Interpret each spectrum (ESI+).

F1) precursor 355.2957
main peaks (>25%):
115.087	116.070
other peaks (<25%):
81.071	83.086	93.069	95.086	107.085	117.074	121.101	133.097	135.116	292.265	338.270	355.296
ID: Composition C20H39N2O3+; not identified further. It comes off at 6.0 min.
Peak assignments: 83.086 C6H11+; 115.087 C5H11N2O+; 116.070 C5H10NO2+; 121.101 C9H13+; 133.097 C5H13N2O2+; 355.296 C20H39N2O3+ precursor

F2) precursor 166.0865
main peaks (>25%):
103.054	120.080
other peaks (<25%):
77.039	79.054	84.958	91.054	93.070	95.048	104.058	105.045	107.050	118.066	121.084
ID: [M+H]+ of Phenylalanine (C9H11NO2); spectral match. NC(Cc1ccccc1)C(=O)O. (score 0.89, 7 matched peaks). It comes off at 0.9 min.
Peak assignments: 79.054 C6H7+ (piece *c1ccccc1); 91.054 C7H7+ benzyl/tropylium; 93.070 C7H9+ (piece *Cc1ccccc1); 103.054 C8H7+ (CH5NO2 lost); 118.066 C8H8N+ (CH4O2 lost); 120.080 C8H10N+ phenylalanine immonium

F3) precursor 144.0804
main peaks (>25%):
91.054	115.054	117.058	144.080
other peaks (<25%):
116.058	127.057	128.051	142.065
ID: Composition C10H10N+; not identified further. It comes off at 2.0 min.
Peak assignments: 91.054 C7H7+ (C3H3N lost); 115.054 C9H7+ (CH3N lost); 117.058 C8H7N+•; 144.080 C10H10N+ precursor

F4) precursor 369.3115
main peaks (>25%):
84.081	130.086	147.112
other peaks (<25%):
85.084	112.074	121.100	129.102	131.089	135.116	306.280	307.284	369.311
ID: Composition C21H41N2O3+; not identified further. It comes off at 6.0 min.
Peak assignments: 84.081 C5H10N+; 129.102 C6H13N2O+; 130.086 C6H12NO2+; 147.112 C6H15N2O2+; 369.311 C21H41N2O3+ precursor

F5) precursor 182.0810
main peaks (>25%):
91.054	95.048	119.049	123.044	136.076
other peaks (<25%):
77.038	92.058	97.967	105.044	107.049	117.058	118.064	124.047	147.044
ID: Tyrosine, C9H11NO3, [M+H]+, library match (level 2). SMILES NC(Cc1ccc(O)cc1)C(=O)O. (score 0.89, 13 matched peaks). It comes off at 0.6 min.
Peak assignments: 77.038 C6H5+ phenyl; 91.054 C7H7+ benzyl/tropylium; 95.048 C6H7O+ (piece *c1ccc(O)cc1); 107.049 C7H7O+ hydroxybenzyl; 118.064 C8H8N+ (CH2O2 + H2O lost); 119.049 C8H7O+ (CH5NO2 lost); 136.076 C8H10NO+ tyrosine immonium; 147.044 C9H7O2+ (H2O + NH3 lost)

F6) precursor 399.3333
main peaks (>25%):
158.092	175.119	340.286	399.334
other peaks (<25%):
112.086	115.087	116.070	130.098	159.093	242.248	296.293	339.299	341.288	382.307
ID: C21H43N4O3+; most likely C21H42N4O3 as [M+H]+. No structure assigned. It comes off at 6.2 min.
Peak assignments: 115.087 C5H11N2O+; 116.070 C5H10NO2+; 158.092 C6H12N3O2+; 175.119 C6H15N4O2+; 339.299 C20H39N2O2+ (CH4N2O lost)

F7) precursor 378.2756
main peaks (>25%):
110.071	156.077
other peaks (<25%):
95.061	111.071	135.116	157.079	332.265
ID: C21H36N3O3+; most likely C21H35N3O3 as [M+H]+. No structure assigned. It comes off at 6.0 min.
Peak assignments: 110.071 C5H8N3+; 135.116 C10H15+; 156.077 C6H10N3O2+

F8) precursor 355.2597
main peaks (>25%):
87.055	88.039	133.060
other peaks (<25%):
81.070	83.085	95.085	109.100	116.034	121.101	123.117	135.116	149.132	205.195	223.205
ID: C19H35N2O4+; most likely C19H34N2O4 as [M+H]+. No structure assigned. Likely class: Carboxylic acids and derivatives. It comes off at 6.7 min.
Peak assignments: 81.070 C6H9+; 83.085 C6H11+; 87.055 C3H7N2O+; 88.039 C3H6NO2+; 95.085 C7H11+; 109.100 C8H13+; 116.034 C4H6NO3+; 121.101 C9H13+; 123.117 C9H15+; 133.060 C4H9N2O3+; 135.116 C10H15+; 149.132 C11H17+; 205.195 C15H25+; 223.205 C15H27O+

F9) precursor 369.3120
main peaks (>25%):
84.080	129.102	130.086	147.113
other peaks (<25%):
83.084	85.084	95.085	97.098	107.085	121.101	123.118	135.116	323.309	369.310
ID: C21H41N2O3+; most likely C21H40N2O3 as [M+H]+. No structure assigned. It comes off at 5.9 min.
Peak assignments: 84.080 C5H10N+; 95.085 C7H11+; 107.085 C8H11+; 129.102 C6H13N2O+; 130.086 C6H12NO2+; 147.113 C6H15N2O2+; 369.310 C21H41N2O3+ precursor

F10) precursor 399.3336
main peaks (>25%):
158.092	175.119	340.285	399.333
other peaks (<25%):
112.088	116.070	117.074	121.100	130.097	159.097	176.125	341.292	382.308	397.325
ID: C21H43N4O3+; most likely C21H42N4O3 as [M+H]+. No structure assigned. It comes off at 6.2 min.
Peak assignments: 116.070 C5H10NO2+; 121.100 C9H13+; 130.097 C5H12N3O+; 158.092 C6H12N3O2+; 175.119 C6H15N4O2+; 340.285 C20H38NO3+ (CH5N3 lost); 399.333 C21H43N4O3+ precursor

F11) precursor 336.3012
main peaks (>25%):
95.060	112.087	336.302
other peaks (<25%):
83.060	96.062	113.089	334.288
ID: C20H38N3O+; most likely C20H37N3O as [M+H]+. No structure assigned. Likely class: Fatty Acyls. It comes off at 6.3 min.
Peak assignments: 83.060 C4H7N2+; 95.060 C5H7N2+; 112.087 C5H10N3+; 336.302 C20H38N3O+ precursor

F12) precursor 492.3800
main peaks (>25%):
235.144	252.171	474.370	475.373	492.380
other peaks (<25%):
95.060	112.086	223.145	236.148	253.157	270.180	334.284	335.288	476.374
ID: Best ion formula, uncertain: C28H50N3O4+. It comes off at 5.9 min.
Peak assignments: 95.060 C5H7N2+; 112.086 C5H10N3+; 235.144 C13H19N2O2+; 252.171 C13H22N3O2+; 253.157 C16H19N3+•; 270.180 C13H24N3O3+; 334.284 C20H36N3O+; 474.370 C28H48N3O3+ (H2O lost); 492.380 C28H50N3O4+ precursor

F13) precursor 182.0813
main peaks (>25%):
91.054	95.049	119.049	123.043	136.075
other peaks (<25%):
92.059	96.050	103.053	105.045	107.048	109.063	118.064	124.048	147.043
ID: [M+H]+, C9H11NO3, c1cc(CC(N)C(=O)O)ccc1O, Tyrosine [level 2]. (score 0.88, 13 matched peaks). It comes off at 0.5 min.
Peak assignments: 91.054 C7H7+ benzyl/tropylium; 95.049 C6H7O+ (piece *c1ccc(O)cc1); 103.053 C8H7+ (CH5NO3 lost); 119.049 C8H7O+ (CH5NO2 lost); 136.075 C8H10NO+ tyrosine immonium; 147.043 C9H7O2+ (H2O + NH3 lost)

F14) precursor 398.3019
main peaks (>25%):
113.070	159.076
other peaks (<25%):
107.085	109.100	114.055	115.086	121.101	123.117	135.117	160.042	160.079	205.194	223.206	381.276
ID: C21H40N3O4+; most likely C21H39N3O4 as [M+H]+. No structure assigned. It comes off at 6.6 min.
Peak assignments: 107.085 C8H11+; 109.100 C8H13+; 113.070 C5H9N2O+; 114.055 C5H8NO2+; 115.086 C5H11N2O+; 121.101 C9H13+; 123.117 C9H15+; 135.117 C10H15+; 159.076 C6H11N2O3+; 205.194 C15H25+

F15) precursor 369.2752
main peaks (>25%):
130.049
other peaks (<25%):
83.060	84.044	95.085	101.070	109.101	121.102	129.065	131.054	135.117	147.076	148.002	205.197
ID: Composition C20H37N2O4+; not identified further. Likely class: Carboxylic acids and derivatives. It comes off at 6.7 min.
Peak assignments: 83.060 C4H7N2+; 84.044 C4H6NO+; 101.070 C4H9N2O+; 129.065 C5H9N2O2+; 130.049 C5H8NO3+; 147.076 C5H11N2O3+

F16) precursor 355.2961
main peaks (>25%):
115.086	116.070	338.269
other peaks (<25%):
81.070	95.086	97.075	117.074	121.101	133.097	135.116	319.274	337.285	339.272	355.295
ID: C20H39N2O3+; most likely C20H38N2O3 as [M+H]+. No structure assigned. It comes off at 5.8 min.
Peak assignments: 95.086 C7H11+; 97.075 C5H9N2+; 115.086 C5H11N2O+; 116.070 C5H10NO2+; 121.101 C9H13+; 133.097 C5H13N2O2+; 135.116 C10H15+; 319.274 C20H35N2O+ (2 H2O lost); 338.269 C20H36NO3+ (NH3 lost); 355.295 C20H39N2O3+ precursor

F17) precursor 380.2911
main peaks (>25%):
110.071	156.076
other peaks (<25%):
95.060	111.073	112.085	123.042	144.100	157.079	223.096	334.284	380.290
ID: C21H38N3O3+; most likely C21H37N3O3 as [M+H]+. No structure assigned. It comes off at 6.2 min.
Peak assignments: 95.060 C5H7N2+; 110.071 C5H8N3+; 156.076 C6H10N3O2+; 380.290 C21H38N3O3+ precursor
Chance of each structure for C21H37N3O3 [M+H]+: 0.09 3-(1H-imidazol-5-yl)-2-(pentadecanoylamino)propanoic acid, CCCCCCCCCCCCCCC(=O)NC(Cc1cnc[nH]1)C(=O)O (in silico); 0.05 His-C15:0, CCCCCCCCCCCCCCC(=O)NC(Cc1ncc[nH]1)C(=O)O; 0.86 something else

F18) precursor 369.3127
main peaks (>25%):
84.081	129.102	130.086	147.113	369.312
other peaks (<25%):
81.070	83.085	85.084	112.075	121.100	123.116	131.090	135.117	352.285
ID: C21H41N2O3+; most likely C21H40N2O3 as [M+H]+. No structure assigned. It comes off at 5.8 min.
Peak assignments: 84.081 C5H10N+; 129.102 C6H13N2O+; 130.086 C6H12NO2+; 135.117 C10H15+; 147.113 C6H15N2O2+; 369.312 C21H41N2O3+ precursor

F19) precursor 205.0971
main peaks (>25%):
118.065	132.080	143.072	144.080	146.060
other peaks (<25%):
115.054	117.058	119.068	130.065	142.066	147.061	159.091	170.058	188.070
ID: Level 2: Tryptophan | C11H12N2O2 | [M+H]+ | NC(Cc1c[nH]c2ccccc12)C(=O)O. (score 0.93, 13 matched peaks). It comes off at 1.6 min.
Peak assignments: 115.054 C9H7+ (C2H6N2O2 lost); 117.058 C8H7N+•; 118.065 C8H8N+ (piece *c1c[nH]c2ccccc12); 130.065 C9H8N+ indolylmethyl (quinolinium); 132.080 C9H10N+ (piece *Cc1c[nH]c2ccccc12); 142.066 C10H8N+ (CH5NO2 lost); 143.072 C10H9N+•; 144.080 C10H10N+ (CH3NO2 lost); 146.060 C9H8NO+ (C2H5NO lost); 159.091 C10H11N2+ tryptophan immonium; 188.070 C11H10NO2+ (NH3 lost)

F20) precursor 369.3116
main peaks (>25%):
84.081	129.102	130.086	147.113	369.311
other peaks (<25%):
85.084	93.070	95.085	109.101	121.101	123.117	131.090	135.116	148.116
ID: C21H41N2O3+; most likely C21H40N2O3 as [M+H]+. No structure assigned. It comes off at 5.8 min.
Peak assignments: 84.081 C5H10N+; 121.101 C9H13+; 129.102 C6H13N2O+; 130.086 C6H12NO2+; 147.113 C6H15N2O2+; 369.311 C21H41N2O3+ precursor

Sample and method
Mass spectrometer: maXis
Method: LC-MS/MS positive mode, maXis Q-ToF
Material: synthetic N-acyl amide mixture from C15:1 fatty acid
Run type: standard
Project: Synthetic mixtures of acyl amides
